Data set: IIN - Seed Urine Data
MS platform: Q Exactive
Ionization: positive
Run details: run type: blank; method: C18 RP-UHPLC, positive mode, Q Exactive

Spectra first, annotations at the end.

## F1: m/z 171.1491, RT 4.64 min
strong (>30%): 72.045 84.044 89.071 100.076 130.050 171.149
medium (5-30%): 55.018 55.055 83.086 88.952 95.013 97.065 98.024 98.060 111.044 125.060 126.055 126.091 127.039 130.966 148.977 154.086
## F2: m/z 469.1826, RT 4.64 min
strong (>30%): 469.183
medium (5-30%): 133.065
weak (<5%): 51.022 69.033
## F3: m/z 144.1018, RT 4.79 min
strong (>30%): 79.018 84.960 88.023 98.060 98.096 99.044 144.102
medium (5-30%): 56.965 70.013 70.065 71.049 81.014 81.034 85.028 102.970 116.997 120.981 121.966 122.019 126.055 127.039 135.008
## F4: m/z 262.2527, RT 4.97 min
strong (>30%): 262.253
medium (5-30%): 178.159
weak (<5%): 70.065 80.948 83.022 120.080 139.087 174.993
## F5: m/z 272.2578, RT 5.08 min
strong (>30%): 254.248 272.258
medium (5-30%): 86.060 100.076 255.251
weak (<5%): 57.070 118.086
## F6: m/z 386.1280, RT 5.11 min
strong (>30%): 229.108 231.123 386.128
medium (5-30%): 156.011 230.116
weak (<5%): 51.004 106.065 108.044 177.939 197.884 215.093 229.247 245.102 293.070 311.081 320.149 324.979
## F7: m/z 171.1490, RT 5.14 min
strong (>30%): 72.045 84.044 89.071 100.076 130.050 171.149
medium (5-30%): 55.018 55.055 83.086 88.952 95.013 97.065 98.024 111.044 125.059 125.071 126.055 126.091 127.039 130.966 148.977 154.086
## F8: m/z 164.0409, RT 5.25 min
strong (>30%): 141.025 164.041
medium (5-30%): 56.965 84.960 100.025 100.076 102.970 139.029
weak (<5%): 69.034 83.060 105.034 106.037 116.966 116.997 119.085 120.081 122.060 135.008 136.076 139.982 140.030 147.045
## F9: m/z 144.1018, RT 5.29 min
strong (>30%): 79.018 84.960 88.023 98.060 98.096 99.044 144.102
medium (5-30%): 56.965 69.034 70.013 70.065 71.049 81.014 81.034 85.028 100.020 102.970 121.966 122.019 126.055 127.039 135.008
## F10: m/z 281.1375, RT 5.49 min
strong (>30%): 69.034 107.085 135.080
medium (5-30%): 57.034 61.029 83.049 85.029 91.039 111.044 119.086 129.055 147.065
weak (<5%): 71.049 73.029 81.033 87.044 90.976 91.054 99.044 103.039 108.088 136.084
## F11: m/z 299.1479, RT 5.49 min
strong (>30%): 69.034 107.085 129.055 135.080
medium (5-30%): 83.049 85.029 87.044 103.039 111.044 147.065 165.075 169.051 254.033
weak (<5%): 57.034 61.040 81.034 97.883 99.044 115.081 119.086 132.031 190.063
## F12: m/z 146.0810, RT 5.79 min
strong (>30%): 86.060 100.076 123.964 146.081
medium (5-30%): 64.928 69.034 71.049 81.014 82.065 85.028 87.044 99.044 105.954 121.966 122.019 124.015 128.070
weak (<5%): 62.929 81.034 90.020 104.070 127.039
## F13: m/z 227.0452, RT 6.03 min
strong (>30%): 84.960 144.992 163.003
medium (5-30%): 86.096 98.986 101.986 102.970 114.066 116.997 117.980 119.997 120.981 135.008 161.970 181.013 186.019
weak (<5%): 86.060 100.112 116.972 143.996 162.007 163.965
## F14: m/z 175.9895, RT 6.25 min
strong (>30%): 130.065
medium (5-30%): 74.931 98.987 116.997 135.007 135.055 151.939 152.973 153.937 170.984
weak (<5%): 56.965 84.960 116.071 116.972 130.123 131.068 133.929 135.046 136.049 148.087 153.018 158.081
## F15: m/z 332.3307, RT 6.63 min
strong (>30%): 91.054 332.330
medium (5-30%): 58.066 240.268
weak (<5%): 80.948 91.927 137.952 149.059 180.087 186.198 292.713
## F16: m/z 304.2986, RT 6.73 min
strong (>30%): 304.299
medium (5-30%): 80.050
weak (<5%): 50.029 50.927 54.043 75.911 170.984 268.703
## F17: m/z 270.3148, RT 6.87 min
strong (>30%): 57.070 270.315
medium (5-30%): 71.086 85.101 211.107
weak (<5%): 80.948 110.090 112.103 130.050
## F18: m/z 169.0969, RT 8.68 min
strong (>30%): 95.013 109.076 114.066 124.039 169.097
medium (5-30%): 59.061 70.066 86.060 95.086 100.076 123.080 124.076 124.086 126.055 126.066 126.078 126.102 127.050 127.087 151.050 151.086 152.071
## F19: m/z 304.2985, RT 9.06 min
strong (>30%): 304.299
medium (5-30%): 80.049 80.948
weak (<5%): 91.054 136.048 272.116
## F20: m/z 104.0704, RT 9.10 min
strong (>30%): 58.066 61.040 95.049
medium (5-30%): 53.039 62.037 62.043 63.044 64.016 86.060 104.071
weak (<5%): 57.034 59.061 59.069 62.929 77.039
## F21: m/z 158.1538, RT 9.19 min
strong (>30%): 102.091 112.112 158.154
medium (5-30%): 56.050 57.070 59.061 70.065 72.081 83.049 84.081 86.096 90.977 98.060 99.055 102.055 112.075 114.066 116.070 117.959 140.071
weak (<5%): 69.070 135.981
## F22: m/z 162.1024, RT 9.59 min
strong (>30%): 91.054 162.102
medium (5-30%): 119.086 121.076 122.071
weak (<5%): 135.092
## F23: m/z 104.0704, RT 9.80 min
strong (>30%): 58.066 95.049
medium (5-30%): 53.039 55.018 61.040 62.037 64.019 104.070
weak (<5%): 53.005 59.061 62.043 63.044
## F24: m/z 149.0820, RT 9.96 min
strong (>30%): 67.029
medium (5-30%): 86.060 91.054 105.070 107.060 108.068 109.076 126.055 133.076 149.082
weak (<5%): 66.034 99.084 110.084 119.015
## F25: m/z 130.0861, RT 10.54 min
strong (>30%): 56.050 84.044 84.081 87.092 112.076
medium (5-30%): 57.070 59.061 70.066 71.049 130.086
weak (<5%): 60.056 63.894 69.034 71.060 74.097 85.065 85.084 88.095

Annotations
F1 (171.1491): Likely formula C9H18N2O ([M+H]+, ion C9H19N2O+).
Chance of each structure for C9H18N2O [M+H]+: 12% 3-Cyclohexyl-1,1-dimethylurea, CN(C)C(=O)NC1CCCCC1; 88% something else
Peak formulas, by exact mass: m/z 55.018 C3H3O+; m/z 55.055 C4H7+; m/z 72.045 C3H6NO+ (loss of C6H13N); m/z 83.086 C6H11+ (loss of C3H8N2O); m/z 84.044 C4H6NO+ (loss of C5H13N); m/z 89.071 C3H9N2O+ (loss of C6H10); m/z 97.065 C6H9O+ (loss of C3H10N2); m/z 98.060 C5H8NO+ (loss of C4H11N); m/z 100.076 C5H10NO+ (loss of C4H9N); m/z 126.091 C7H12NO+ (loss of C2H7N); m/z 171.149 precursor
F2 (469.1826): Composition C24H30NaO8+; not identified further.
Peak formulas, by exact mass: m/z 69.033 C4H5O+; m/z 133.065 C9H9O+; m/z 469.183 precursor
F3 (144.1018): Composition C7H14NO2+; not identified further.
Peak formulas, by exact mass: m/z 70.065 C4H8N+ (loss of C3H6O2); m/z 71.049 C4H7O+ (loss of C3H7NO); m/z 79.018 C5H3O+ (loss of C2H11NO); m/z 81.034 C5H5O+ (loss of C2H9NO); m/z 85.028 C4H5O2+ (loss of C3H9N); m/z 98.060 C5H8NO+ (loss of C2H6O); m/z 98.096 C6H12N+ (loss of CH2O2); m/z 99.044 C5H7O2+ (loss of C2H7N); m/z 144.102 precursor
F4 (262.2527): Composition C18H32N+; not identified further.
Chance of each structure: 10% N,N-dihexylaniline, CCCCCCN(CCCCCC)c1ccccc1 as [M+H]+; 7% 3-heptyl-1-hexylpyridin-1-ium, CCCCCCCc1ccc[n+](CCCCCC)c1 as [M]+; 6% 4-heptyl-1-hexylpyridin-1-ium, CCCCCCCc1cc[n+](CCCCCC)cc1 as [M]+; 77% something else
Peak formulas, by exact mass: m/z 70.065 C4H8N+; m/z 120.080 C8H10N+; m/z 178.159 C12H20N+ (loss of C6H12); m/z 262.253 precursor
F5 (272.2578): Likely formula C16H33NO2 ([M+H]+, ion C16H34NO2+).
Chance of each structure for C16H33NO2 [M+H]+: 11% CCCCCCCCCCCCN1CCOC(O)C1 (in silico); 89% something else
Peak formulas, by exact mass: m/z 86.060 C4H8NO+; m/z 100.076 C5H10NO+; m/z 254.248 C16H32NO+ (loss of H2O); m/z 272.258 precursor
F6 (386.1280): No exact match. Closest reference: Sulfapyrazole, Cc1cc(NS(=O)(=O)c2ccc(N)cc2)n(-c2ccccc2)n1 ([M+H]+ 329.1067), shifted by +57.0215 (+C2H3NO). Formula C18H19N5O3S, [M+H]+. The link is tentative.
Peak formulas, by exact mass: m/z 106.065 C7H8N+; m/z 108.044 C6H6NO+; m/z 156.011 C6H6NO2S+; m/z 215.093 C11H11N4O+; m/z 229.108 C12H13N4O+; m/z 230.116 C12H14N4O+•; m/z 231.123 C12H15N4O+; m/z 293.070 C12H13N4O3S+ (loss of C6H7N); m/z 386.128 precursor
F7 (171.1490): Likely formula C9H18N2O ([M+H]+, ion C9H19N2O+).
Chance of each structure for C9H18N2O [M+H]+: 12% 3-Cyclohexyl-1,1-dimethylurea, CN(C)C(=O)NC1CCCCC1; 88% something else
Peak formulas, by exact mass: m/z 55.018 C3H3O+; m/z 55.055 C4H7+; m/z 72.045 C3H6NO+ (loss of C6H13N); m/z 83.086 C6H11+ (loss of C3H8N2O); m/z 84.044 C4H6NO+ (loss of C5H13N); m/z 89.071 C3H9N2O+ (loss of C6H10); m/z 97.065 C6H9O+ (loss of C3H10N2); m/z 100.076 C5H10NO+ (loss of C4H9N); m/z 126.091 C7H12NO+ (loss of C2H7N); m/z 171.149 precursor
F8 (164.0409): No confident match or formula.
F9 (144.1018): Composition C7H14NO2+; not identified further.
Peak formulas, by exact mass: m/z 69.034 C4H5O+ (loss of C3H9NO); m/z 70.065 C4H8N+ (loss of C3H6O2); m/z 71.049 C4H7O+ (loss of C3H7NO); m/z 79.018 C5H3O+ (loss of C2H11NO); m/z 81.034 C5H5O+ (loss of C2H9NO); m/z 85.028 C4H5O2+ (loss of C3H9N); m/z 98.060 C5H8NO+ (loss of C2H6O); m/z 98.096 C6H12N+ (loss of CH2O2); m/z 99.044 C5H7O2+ (loss of C2H7N); m/z 144.102 precursor
F10 (281.1375): Composition C15H21O5+; not identified further.
Chance of each structure for C15H22O6 [M+H-H2O]+: 27% Cc1ccc(C2OC(CO)C(O)C(C(O)CO)O2)cc1C; 9% Cc1ccc(C2OCC(O)C(C(O)C(O)CO)O2)cc1C; 7% Cc1ccc(C2OCC(O)C(C(O)C(O)CO)O2)c(C)c1; 57% something else
Peak formulas, by exact mass: m/z 57.034 C3H5O+; m/z 61.029 C2H5O2+; m/z 69.034 C4H5O+; m/z 83.049 C5H7O+; m/z 85.029 C4H5O2+; m/z 91.039 C3H7O3+; m/z 107.085 C8H11+; m/z 111.044 C6H7O2+; m/z 119.086 C9H11+; m/z 129.055 C6H9O3+; m/z 135.080 C9H11O+; m/z 147.065 C6H11O4+
F11 (299.1479): Likely formula C15H22O6 ([M+H]+, ion C15H23O6+).
Chance of each structure for C15H22O6 [M+H]+: 14% Cc1ccc(C2OCC(O)C(C(O)C(O)CO)O2)cc1C; 11% Cc1ccc(C2OC(CO)C(O)C(C(O)CO)O2)cc1C; 5% Cc1ccc(C2OCC(O)C(C(O)C(O)CO)O2)c(C)c1; 70% something else
Peak formulas, by exact mass: m/z 57.034 C3H5O+; m/z 69.034 C4H5O+; m/z 83.049 C5H7O+; m/z 85.029 C4H5O2+; m/z 87.044 C4H7O2+; m/z 103.039 C4H7O3+; m/z 107.085 C8H11+; m/z 111.044 C6H7O2+; m/z 129.055 C6H9O3+; m/z 135.080 C9H11O+; m/z 147.065 C6H11O4+; m/z 165.075 C6H13O5+
F12 (146.0810): Likely formula C6H11NO3 ([M+H]+, ion C6H12NO3+).
Peak formulas, by exact mass: m/z 69.034 C4H5O+ (loss of C2H7NO2); m/z 71.049 C4H7O+ (loss of C2H5NO2); m/z 81.034 C5H5O+ (loss of CH7NO2); m/z 82.065 C5H8N+ (loss of CH2O2 + H2O); m/z 85.028 C4H5O2+ (loss of C2H7NO); m/z 86.060 C4H8NO+ (loss of C2H4O2); m/z 87.044 C4H7O2+ (loss of C2H5NO); m/z 90.020 C2H4NO3+ (loss of C4H8); m/z 99.044 C5H7O2+ (loss of CH5NO); m/z 100.076 C5H10NO+ (loss of CH2O2); m/z 104.070 C4H10NO2+ (loss of C2H2O); m/z 128.070 C6H10NO2+ (loss of H2O); m/z 146.081 precursor
F13 (227.0452): Not annotated.
F14 (175.9895): No confident match or formula.
F15 (332.3307): Benzyl-dimethyl-tetradecylammonium, CCCCCCCCCCCCCC[N+](C)(C)Cc1ccccc1 or a close isomer (C23H42N, [M]+). Likely class: Benzene and substituted derivatives.
Chance of each structure for C23H42N [M]+: 94% Benzyl-dimethyl-tetradecylammonium, CCCCCCCCCCCCCC[N+](C)(C)Cc1ccccc1; 6% something else
Peak formulas, by exact mass: m/z 58.066 C3H8N+; m/z 91.054 C7H7+; m/z 240.268 C16H34N+ (loss of C7H8); m/z 332.330 precursor
F16 (304.2986): Composition C21H38N+; not identified further.
Peak formulas, by exact mass: m/z 80.050 C5H6N+; m/z 304.299 precursor
F17 (270.3148): Composition C18H40N+; not identified further.
Peak formulas, by exact mass: m/z 57.070 C4H9+; m/z 71.086 C5H11+; m/z 85.101 C6H13+; m/z 270.315 precursor
F18 (169.0969): Likely formula C8H12N2O2 ([M+H]+, ion C8H13N2O2+).
Chance of each structure for C8H12N2O2 [M+H]+: 49% N-(3-aminopropyl)furan-2-carboxamide, NCCCNC(=O)c1ccco1; 51% something else
Peak formulas, by exact mass: m/z 59.061 C2H7N2+; m/z 70.066 C4H8N+ (loss of C4H5NO2); m/z 86.060 C4H8NO+ (loss of C4H5NO); m/z 95.013 C5H3O2+ (loss of C3H10N2); m/z 95.086 C7H11+ (loss of CH2N2O2); m/z 100.076 C5H10NO+ (loss of C3H3NO); m/z 109.076 C6H9N2+ (loss of C2H4O2); m/z 124.039 C6H6NO2+ (loss of C2H7N); m/z 124.076 C7H10NO+ (loss of CH3NO); m/z 126.055 C6H8NO2+ (loss of C2H5N); m/z 127.050 C5H7N2O2+ (loss of C3H6); m/z 127.087 C6H11N2O+ (loss of C2H2O); m/z 151.086 C8H11N2O+ (loss of H2O); m/z 152.071 C8H10NO2+ (loss of NH3); m/z 169.097 precursor
F19 (304.2985): Composition C21H38N+; not identified further.
Peak formulas, by exact mass: m/z 80.049 C5H6N+; m/z 91.054 C7H7+; m/z 304.299 precursor
F20 (104.0704): Likely formula C4H9NO2 ([M+H]+, ion C4H10NO2+). Likely class: Carboxylic acids and derivatives.
Chance of each structure for C4H9NO2 [M+H]+: 43% 2-aminobutyric acid, CCC(N)C(=O)O; 8% Dimethylglycine, CN(C)CC(=O)O; 49% something else
Peak formulas, by exact mass: m/z 58.066 C3H8N+ (loss of CH2O2); m/z 86.060 C4H8NO+ (loss of H2O); m/z 104.071 precursor
F21 (158.1538): Likely formula C9H19NO ([M+H]+, ion C9H20NO+).
Peak formulas, by exact mass: m/z 56.050 C3H6N+; m/z 57.070 C4H9+; m/z 69.070 C5H9+ (loss of C4H11NO); m/z 70.065 C4H8N+ (loss of C5H12O); m/z 72.081 C4H10N+ (loss of C5H10O); m/z 83.049 C5H7O+ (loss of C4H13N); m/z 84.081 C5H10N+ (loss of C4H10O); m/z 86.096 C5H12N+ (loss of C4H8O); m/z 102.091 C5H12NO+ (loss of C4H8); m/z 112.112 C7H14N+ (loss of C2H6O); m/z 158.154 precursor
F22 (162.1024): Composition C9H12N3+; not identified further.
Peak formulas, by exact mass: m/z 91.054 C7H7+ (loss of C2H5N3); m/z 121.076 C7H9N2+ (loss of C2H3N); m/z 122.071 C6H8N3+ (loss of C3H4); m/z 135.092 C8H11N2+ (loss of HCN); m/z 162.102 precursor
F23 (104.0704): Likely formula C4H9NO2 ([M+H]+, ion C4H10NO2+).
Chance of each structure for C4H9NO2 [M+H]+: 43% 2-aminobutyric acid, CCC(N)C(=O)O; 8% Dimethylglycine, CN(C)CC(=O)O; 49% something else
Peak formulas, by exact mass: m/z 55.018 C3H3O+ (loss of CH7NO); m/z 58.066 C3H8N+ (loss of CH2O2); m/z 104.070 precursor
F24 (149.0820): Composition C7H9N4+; not identified further.
Peak formulas, by exact mass: m/z 67.029 C3H3N2+ (loss of C4H6N2); m/z 107.060 C6H7N2+ (loss of CH2N2); m/z 109.076 C6H9N2+ (loss of CN2); m/z 149.082 precursor
F25 (130.0861): Likely formula C6H11NO2 ([M+H]+, ion C6H12NO2+).
Peak formulas, by exact mass: m/z 56.050 C3H6N+ (loss of C3H6O2); m/z 57.070 C4H9+ (loss of C2H3NO2); m/z 70.066 C4H8N+ (loss of C2H4O2); m/z 71.049 C4H7O+ (loss of C2H5NO); m/z 74.097 C4H12N+ (loss of C2O2); m/z 84.044 C4H6NO+ (loss of C2H6O); m/z 84.081 C5H10N+ (loss of CH2O2); m/z 112.076 C6H10NO+ (loss of H2O); m/z 130.086 precursor
